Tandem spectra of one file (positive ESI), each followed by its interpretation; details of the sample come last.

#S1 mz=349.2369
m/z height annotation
55.055 498 C4H7+
57.034 181 C3H5O+
67.055 590 C5H7+
69.071 201 C5H9+
79.055 999 C6H7+
81.071 504 C6H9+
83.050 267 C5H7O+
91.055 537 C7H7+
93.070 670 C7H9+
95.050 182 C6H7O+
95.086 210 C7H11+
105.070 462 C8H9+
107.049 331 C7H7O+
107.086 599 C8H11+
109.101 264 C8H13+
117.070 168 C9H9+
119.086 278 C9H11+
121.101 220 C9H13+
133.101 273 C10H13+
149.096 469 C10H13O+
275.200 443 C18H27O2+ (C3H6O2 lost)
349.237 291 C21H33O4+ (precursor)
Call: Composition C21H33O4+; not identified further. Estimated probability 1.00. Energy setting: 27.5.
Ranked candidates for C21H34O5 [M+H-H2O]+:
0.38 CCC=CCC1C(=O)C=CC1CCCCCCCC(=O)OCC(O)CO
0.62 something else

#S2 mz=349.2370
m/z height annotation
55.055 88 C4H7+
57.034 389 C3H5O+
67.055 306 C5H7+
79.055 281 C6H7+
81.071 263 C6H9+
85.065 107 C5H9O+
91.055 390 C7H7+
93.070 332 C7H9+
95.086 172 C7H11+
105.070 273 C8H9+
107.086 179 C8H11+
109.065 89 C7H9O+
117.070 134 C9H9+
119.086 250 C9H11+
131.086 224 C10H11+
133.101 143 C10H13+
135.117 90 C10H15+
145.101 124 C11H13+
159.117 97 C12H15+
219.174 999 C15H23O+
275.200 130 C18H27O2+ (C3H6O2 lost)
349.237 181 C21H33O4+ (precursor)
Call: Composition C21H33O4+; not identified further. Estimated probability 0.98. Energy setting: 27.5.

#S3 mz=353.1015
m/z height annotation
121.029 28 C7H5O2+
165.018 18 C8H5O4+
183.029 15 C8H7O5+
283.060 81 C16H11O5+ (C4H6O lost)
295.060 372 C17H11O5+ (C3H6O lost)
296.063 20
299.055 34 C16H11O6+ (C4H6 lost)
323.055 15 C18H11O6+ (C2H6 lost)
325.106 31 C19H17O5+ (CO lost)
335.091 29 C20H15O5+ (H2O lost)
337.070 60 C19H13O6+ (CH4 lost)
338.078 76 C19H14O6+•
353.101 999 C20H17O6+ (precursor)
Call: Composition C20H17O6+; not identified further. Estimated probability 1.00. Energy setting: 27.5.

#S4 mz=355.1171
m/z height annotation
137.023 53 C7H5O3+
141.018 63 C6H5O4+
165.018 249 C8H5O4+
183.029 99 C8H7O5+
299.055 999 C16H11O6+ (C4H8 lost)
355.117 55 C20H19O6+ (precursor)
Call: Likely formula C20H18O6 ([M+H]+, ion C20H19O6+). Estimated probability 0.99. Energy setting: 27.5.
Ranked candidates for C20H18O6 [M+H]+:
0.35 Luteone, CC(C)=CCc1c(O)cc2occ(-c3ccc(O)cc3O)c(=O)c2c1O
0.04 Artocarpesin, CC(C)=CCc1c(O)cc2oc(-c3ccc(O)cc3O)cc(=O)c2c1O
0.61 something else

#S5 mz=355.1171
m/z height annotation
137.023 50 C7H5O3+
165.018 252 C8H5O4+
183.029 83 C8H7O5+
299.055 999 C16H11O6+ (C4H8 lost)
355.117 90 C20H19O6+ (precursor)
Call: Likely formula C20H18O6 ([M+H]+, ion C20H19O6+). Likely class: Isoflavonoids. Estimated probability 0.99. Energy setting: 27.5.
Ranked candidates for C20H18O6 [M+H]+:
0.35 Luteone, CC(C)=CCc1c(O)cc2occ(-c3ccc(O)cc3O)c(=O)c2c1O
0.04 Artocarpesin, CC(C)=CCc1c(O)cc2oc(-c3ccc(O)cc3O)cc(=O)c2c1O
0.61 something else

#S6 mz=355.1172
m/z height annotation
91.058 26
107.050 34 C7H7O+
119.049 22 C8H7O+
121.028 38 C7H5O2+
141.018 23 C6H5O4+
165.018 147 C8H5O4+
183.028 84 C8H7O5+
255.065 36 C15H11O4+
283.060 512 C16H11O5+ (C4H8O lost)
295.060 102 C17H11O5+ (C3H8O lost)
299.053 29
319.096 24 C20H15O4+ (2 H2O lost)
322.083 29
337.107 138 C20H17O5+ (H2O lost)
355.117 999 C20H19O6+ (precursor)
Call: Composition C20H19O6+; not identified further. Estimated probability 1.00. Energy setting: 27.5.

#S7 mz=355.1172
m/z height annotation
121.029 45 C7H5O2+
165.018 75 C8H5O4+
267.065 44 C16H11O4+ (C4H8O2 lost)
283.060 287 C16H11O5+ (C4H8O lost)
295.060 85 C17H11O5+ (C3H8O lost)
307.060 74 C18H11O5+ (C2H8O lost)
308.067 57
319.096 71 C20H15O4+ (2 H2O lost)
321.075 51 C19H13O5+ (CH6O lost)
322.083 85
337.107 999 C20H17O5+ (H2O lost)
355.117 46 C20H19O6+ (precursor)
Call: Composition C20H19O6+; not identified further. Estimated probability 1.00. Energy setting: 27.5.

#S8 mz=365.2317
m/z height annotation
55.055 388 C4H7+
57.034 125 C3H5O+
67.055 355 C5H7+
69.034 144 C4H5O+
69.071 419 C5H9+
79.055 268 C6H7+
81.071 255 C6H9+
83.050 233 C5H7O+
91.055 212 C7H7+
93.070 203 C7H9+
95.049 117 C6H7O+
95.086 142 C7H11+
97.029 169 C5H5O2+
97.102 201 C7H13+
105.070 140 C8H9+
107.086 200 C8H11+
119.086 119 C9H11+
125.096 153 C8H13O+
223.132 363 C13H19O3+
273.185 163 C18H25O2+ (C3H8O3 lost)
291.195 999 C18H27O3+ (C3H6O2 lost)
365.232 418 C21H33O5+ (precursor)
Call: Composition C21H33O5+; not identified further. Estimated probability 0.99. Energy setting: 27.5.

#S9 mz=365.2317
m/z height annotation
55.055 354 C4H7+
57.034 129 C3H5O+
67.055 410 C5H7+
69.034 159 C4H5O+
69.071 479 C5H9+
79.055 318 C6H7+
81.070 287 C6H9+
83.086 125 C6H11+
91.055 184 C7H7+
93.070 227 C7H9+
95.086 143 C7H11+
97.029 207 C5H5O2+
97.102 187 C7H13+
105.070 130 C8H9+
107.086 177 C8H11+
109.101 115 C8H13+
119.086 138 C9H11+
125.096 156 C8H13O+
223.132 344 C13H19O3+
273.185 175 C18H25O2+ (C3H8O3 lost)
291.195 999 C18H27O3+ (C3H6O2 lost)
365.232 407 C21H33O5+ (precursor)
Call: Composition C21H33O5+; not identified further. Estimated probability 0.99. Energy setting: 27.5.

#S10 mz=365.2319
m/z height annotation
55.055 327 C4H7+
59.050 815 C3H7O+
67.055 845 C5H7+
69.071 256 C5H9+
79.055 632 C6H7+
81.071 999 C6H9+
83.050 288 C5H7O+
91.055 916 C7H7+
93.070 672 C7H9+
95.086 476 C7H11+
105.070 657 C8H9+
107.050 262 C7H7O+
107.086 564 C8H11+
109.102 452 C8H13+
119.086 250 C9H11+
131.086 270 C10H11+
133.101 784 C10H13+
151.112 402 C10H15O+
253.143 285 C14H21O4+
273.185 394 C18H25O2+ (C3H8O3 lost)
291.195 345 C18H27O3+ (C3H6O2 lost)
365.231 475 C21H33O5+ (precursor)
Call: Composition C21H33O5+; not identified further. Estimated probability 1.00. Energy setting: 27.5.

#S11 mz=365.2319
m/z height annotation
57.034 491 C3H5O+
67.055 460 C5H7+
79.055 258 C6H7+
81.070 221 C6H9+
85.065 387 C5H9O+
91.055 208 C7H7+
93.070 212 C7H9+
95.050 550 C6H7O+
95.086 135 C7H11+
105.070 172 C8H9+
107.050 98 C7H7O+
107.086 131 C8H11+
109.065 508 C7H9O+
113.060 999 C6H9O2+
117.070 101 C9H9+
119.086 104 C9H11+
131.086 155 C10H11+
135.080 352 C9H11O+
217.159 137 C15H21O+
273.184 277 C18H25O2+ (C3H8O3 lost)
291.195 287 C18H27O3+ (C3H6O2 lost)
365.232 123 C21H33O5+ (precursor)
Call: Composition C21H33O5+; not identified further. Estimated probability 0.99. Energy setting: 27.5.

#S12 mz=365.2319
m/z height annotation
55.055 373 C4H7+
57.034 179 C3H5O+
67.055 691 C5H7+
69.071 504 C5H9+
79.055 579 C6H7+
81.070 621 C6H9+
91.055 450 C7H7+
93.070 464 C7H9+
95.050 196 C6H7O+
95.086 263 C7H11+
105.070 397 C8H9+
107.086 370 C8H11+
109.101 250 C8H13+
119.086 221 C9H11+
121.101 176 C9H13+
133.101 419 C10H13+
135.080 182 C9H11O+
151.112 222 C10H15O+
223.132 251 C13H19O3+
273.184 335 C18H25O2+ (C3H8O3 lost)
291.195 999 C18H27O3+ (C3H6O2 lost)
365.231 654 C21H33O5+ (precursor)
Call: Composition C21H33O5+; not identified further. Estimated probability 1.00. Energy setting: 27.5.

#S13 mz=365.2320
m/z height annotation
55.055 329 C4H7+
57.034 222 C3H5O+
67.055 495 C5H7+
69.034 252 C4H5O+
69.071 437 C5H9+
79.055 457 C6H7+
81.070 482 C6H9+
83.086 166 C6H11+
91.055 298 C7H7+
93.070 364 C7H9+
95.086 212 C7H11+
97.029 187 C5H5O2+
97.102 203 C7H13+
105.070 249 C8H9+
107.049 205 C7H7O+
107.086 261 C8H11+
119.086 240 C9H11+
131.086 166 C10H11+
223.133 264 C13H19O3+
273.184 331 C18H25O2+ (C3H8O3 lost)
291.195 999 C18H27O3+ (C3H6O2 lost)
365.232 511 C21H33O5+ (precursor)
Call: Composition C21H33O5+; not identified further. Estimated probability 0.99. Energy setting: 27.5.

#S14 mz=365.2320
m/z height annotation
55.055 250 C4H7+
57.034 761 C3H5O+
67.055 749 C5H7+
69.071 405 C5H9+
79.055 492 C6H7+
81.071 621 C6H9+
85.065 387 C5H9O+
91.055 392 C7H7+
93.070 436 C7H9+
95.050 588 C6H7O+
95.086 310 C7H11+
105.070 373 C8H9+
107.086 270 C8H11+
109.065 517 C7H9O+
113.060 871 C6H9O2+
119.086 258 C9H11+
127.076 273 C7H11O2+
131.086 175 C10H11+
135.080 365 C9H11O+
273.184 360 C18H25O2+ (C3H8O3 lost)
291.195 999 C18H27O3+ (C3H6O2 lost)
365.232 469 C21H33O5+ (precursor)
Call: Composition C21H33O5+; not identified further. Estimated probability 0.99. Energy setting: 27.5.

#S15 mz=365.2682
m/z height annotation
57.071 130 C4H9+
69.071 44 C5H9+
81.070 50 C6H9+
85.065 83 C5H9O+
109.065 148 C7H9O+
123.080 56 C8H11O+
151.075 86 C9H11O2+
165.091 92 C10H13O2+
263.200 999 C17H27O2+
264.204 43
347.258 294 C22H35O3+ (H2O lost)
365.269 573 C22H37O4+ (precursor)
Call: Composition C22H37O4+; not identified further. Estimated probability 0.99. Energy setting: 27.5.

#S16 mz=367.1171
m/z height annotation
135.044 12 C8H7O2+
137.023 29 C7H5O3+
161.023 21 C9H5O3+
179.034 36 C9H7O4+
181.050 12 C9H9O4+
197.044 14 C9H9O5+
297.076 33 C17H13O5+ (C4H6O lost)
301.069 13
309.076 24 C18H13O5+ (C3H6O lost)
313.070 103 C17H13O6+ (C4H6 lost)
324.063 12 C18H12O6+•
325.070 66 C18H13O6+ (C3H6 lost)
325.107 18 C19H17O5+ (C2H2O lost)
334.083 17 C20H14O5+•
337.070 92 C19H13O6+ (C2H6 lost)
338.078 52 C19H14O6+•
339.085 18 C19H15O6+ (C2H4 lost)
339.123 12 C20H19O5+ (CO lost)
349.107 55 C21H17O5+ (H2O lost)
351.086 43 C20H15O6+ (CH4 lost)
352.094 70 C20H16O6+•
367.117 999 C21H19O6+ (precursor)
Call: Likely formula C21H18O6 ([M+H]+, ion C21H19O6+). Estimated probability 0.96. Energy setting: 27.5.
Ranked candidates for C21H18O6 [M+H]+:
0.49 Desmodol, Cc1c2c(c3oc(-c4ccc(O)c(O)c4)cc(=O)c3c1O)C=CC(C)(C)O2
0.51 something else

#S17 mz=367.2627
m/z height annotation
55.055 283 C4H7+
67.055 419 C5H7+
69.071 340 C5H9+
79.055 487 C6H7+
81.071 603 C6H9+
91.055 571 C7H7+
93.070 810 C7H9+
95.050 312 C6H7O+
95.086 713 C7H11+
105.070 999 C8H9+
107.086 591 C8H11+
109.101 407 C8H13+
119.086 933 C9H11+
121.101 547 C9H13+
131.085 616 C10H11+
133.101 518 C10H13+
142.077 274 C11H10+•
143.085 440 C11H11+
145.101 546 C11H13+
157.101 438 C12H13+
159.117 400 C12H15+
161.096 492 C11H13O+
Call: Composition C25H35O2+; not identified further. Estimated probability 0.99. Energy setting: 27.5.
Ranked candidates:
0.19 CC(C=O)=CC=CC=C(C)C=CC=C(C)C=CC1C(C)=CC(O)CC1(C)C as [M+H]+
0.08 CC(C=O)=CC=CC=C(C)C=CC=C(C)C=CC1(O)C(C)(C)CCCC1(C)O as [M+H-H2O]+
0.73 something else

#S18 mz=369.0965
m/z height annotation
91.055 44 C7H7+
105.070 44 C8H9+
123.044 135 C7H7O2+
161.060 48 C10H9O2+
175.039 65 C10H7O3+
189.054 42 C11H9O3+
191.070 325 C11H11O3+
202.026 55
207.065 83 C11H11O4+
217.049 999 C12H9O4+
235.060 244 C12H11O5+
323.090 45
351.084 69
369.096 358 C20H17O7+ (precursor)
Call: Composition C20H17O7+; not identified further. Estimated probability 0.99. Energy setting: 27.5.

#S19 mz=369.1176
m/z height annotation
57.034 72 C3H5O+
69.034 40 C4H5O+
71.013 66 C3H3O2+
73.029 85 C3H5O2+
85.029 184 C4H5O2+
91.055 999 C7H7+
97.029 73 C5H5O2+
113.024 77 C5H5O3+
119.049 52 C8H7O+
131.034 50 C5H7O4+
137.060 47 C8H9O2+
141.018 69 C6H5O4+
145.028 40 C9H5O2+
147.044 44 C9H7O2+
175.039 75 C10H7O3+
177.055 62 C10H9O3+
193.086 192 C11H13O3+
207.065 145 C11H11O4+
Call: Composition C17H21O9+; not identified further. Estimated probability 1.00. Energy setting: 27.5.

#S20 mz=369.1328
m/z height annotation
137.023 53 C7H5O3+
151.039 46 C8H7O3+
179.034 203 C9H7O4+
197.044 85 C9H9O5+
313.070 999 C17H13O6+ (C4H8 lost)
314.073 44
369.133 67 C21H21O6+ (precursor)
Call: Composition C21H21O6+; not identified further. Estimated probability 1.00. Energy setting: 27.5.

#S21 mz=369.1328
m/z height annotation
67.055 78 C5H7+
81.070 85 C6H9+
83.013 65 C4H3O2+
91.055 41 C7H7+
95.086 53 C7H11+
109.065 52 C7H9O+
121.029 39 C7H5O2+
179.034 80 C9H7O4+
191.034 101 C10H7O4+
233.081 952 C13H13O4+
251.091 77 C13H15O5+
269.081 52 C16H13O4+
297.075 341 C17H13O5+ (C4H8O lost)
309.075 50 C18H13O5+ (C3H8O lost)
321.075 43
322.083 50
336.098 54
337.107 39 C20H17O5+ (CH4O lost)
351.122 293 C21H19O5+ (H2O lost)
369.133 999 C21H21O6+ (precursor)
Call: Composition C21H21O6+; not identified further. Estimated probability 0.98. Energy setting: 27.5.

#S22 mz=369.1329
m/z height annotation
57.034 21 C3H5O+
67.055 50 C5H7+
79.055 31 C6H7+
81.071 47 C6H9+
91.055 25 C7H7+
93.070 30 C7H9+
95.086 39 C7H11+
121.029 31 C7H5O2+
121.101 22 C9H13+
151.039 24 C8H7O3+
179.034 137 C9H7O4+
197.045 56 C9H9O5+
269.081 34 C16H13O4+
281.081 30 C17H13O4+ (C4H8O2 lost)
297.076 503 C17H13O5+ (C4H8O lost)
309.076 69 C18H13O5+ (C3H8O lost)
311.092 25 C18H15O5+ (C3H6O lost)
313.071 22 C17H13O6+ (C4H8 lost)
321.076 27 C19H13O5+ (C2H8O lost)
336.098 30
351.122 138 C21H19O5+ (H2O lost)
369.133 999 C21H21O6+ (precursor)
Call: Composition C21H21O6+; not identified further. Estimated probability 0.99. Energy setting: 27.5.

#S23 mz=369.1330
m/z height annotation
121.029 41 C7H5O2+
179.034 59 C9H7O4+
281.081 45 C17H13O4+ (C4H8O2 lost)
297.075 242 C17H13O5+ (C4H8O lost)
309.075 77 C18H13O5+ (C3H8O lost)
321.075 98 C19H13O5+ (C2H8O lost)
322.083 59
333.112 72 C21H17O4+ (2 H2O lost)
335.091 41 C20H15O5+ (CH6O lost)
336.099 85
351.122 999 C21H19O5+ (H2O lost)
352.125 40
Call: Composition C21H21O6+; not identified further. Estimated probability 1.00. Energy setting: 27.5.

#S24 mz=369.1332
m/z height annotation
81.034 52 C5H5O+
91.055 60 C7H7+
119.049 89 C8H7O+
121.029 47 C7H5O2+
137.023 84 C7H5O3+
147.044 63 C9H7O2+
175.039 99 C10H7O3+
179.034 180 C9H7O4+
197.045 68 C9H9O5+
207.065 187 C11H11O4+
297.076 999 C17H13O5+ (C4H8O lost)
315.049 129
351.124 128 C21H19O5+ (H2O lost)
369.134 347 C21H21O6+ (precursor)
Call: Composition C21H21O6+; not identified further. Estimated probability 0.96. Energy setting: 27.5.

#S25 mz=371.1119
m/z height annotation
137.023 80 C7H5O3+
141.018 52 C6H5O4+
315.049 999 C16H11O7+ (C4H8 lost)
371.112 83 C20H19O7+ (precursor)
Call: Likely formula C20H18O7 ([M+H]+, ion C20H19O7+). Estimated probability 0.98. Energy setting: 27.5.
Ranked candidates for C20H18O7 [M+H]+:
0.31 Gancaonin P, CC(C)=CCc1c(O)cc2oc(-c3ccc(O)c(O)c3)c(O)c(=O)c2c1O
0.03 8-prenylquercetin, CC(C)=CCc1c(O)cc(O)c2c(=O)c(O)c(-c3ccc(O)c(O)c3)oc12
0.66 something else

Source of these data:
Organism listed for the study: Cyperus rotundus
MS platform: Q Exactive
Dataset: Reference metabolome of Cyperus rotundus, several tissues, redundant spectra removed
